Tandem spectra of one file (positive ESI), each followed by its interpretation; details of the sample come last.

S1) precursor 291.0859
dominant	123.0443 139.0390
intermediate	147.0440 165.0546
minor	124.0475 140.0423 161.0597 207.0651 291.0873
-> [M+H]+, C15H14O6, Oc1cc(O)c2c(c1)OC(c1ccc(O)c(O)c1)C(O)C2, epicatechin [level 2] The isomer 3`,4,4`,5,7-Pentahydroxyflavan (Oc1cc(O)c2c(c1)OC(c1ccc(O)c(O)c1)CC2O) fits about as well. tR 2.1 min.
Peaks:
291.0873: precursor
207.0651: C11H11O4+ loss of C4H4O2
165.0546: C9H9O3+
161.0597: C10H9O2+
147.0440: C9H7O2+
139.0390: C7H7O3+
123.0443: C7H7O2+

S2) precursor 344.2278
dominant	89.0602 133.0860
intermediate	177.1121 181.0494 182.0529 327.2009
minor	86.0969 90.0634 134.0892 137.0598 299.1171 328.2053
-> [M+NH4]+ of C14H30O8: heptaethylene glycol, OCCOCCOCCOCCOCCOCCOCCO. Class: Organooxygen compounds. tR 2.1 min.
Possible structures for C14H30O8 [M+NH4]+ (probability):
heptaethylene glycol, OCCOCCOCCOCCOCCOCCOCCO, p=0.92
other, p=0.08
Peaks:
327.2009: C14H31O8+ loss of NH3
177.1121: C8H17O4+ (*CCOCCOCCOCCO)
137.0598: C8H9O2+
133.0860: C6H13O3+ (*CCOCCOCCO)
89.0602: C4H9O2+ (*CCOCCO)

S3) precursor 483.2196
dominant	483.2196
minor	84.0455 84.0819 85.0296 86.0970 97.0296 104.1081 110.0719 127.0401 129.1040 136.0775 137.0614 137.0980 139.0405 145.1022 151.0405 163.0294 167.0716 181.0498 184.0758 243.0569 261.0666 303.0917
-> Unknown. tR 2.1 min.

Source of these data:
Listed for the study as a whole: Homo sapiens, environmental samples
Mass spectrometer: Orbitrap (Q-Exactive)
Study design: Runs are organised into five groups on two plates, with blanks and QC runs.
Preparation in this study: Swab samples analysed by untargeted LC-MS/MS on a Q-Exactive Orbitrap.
Material: swab
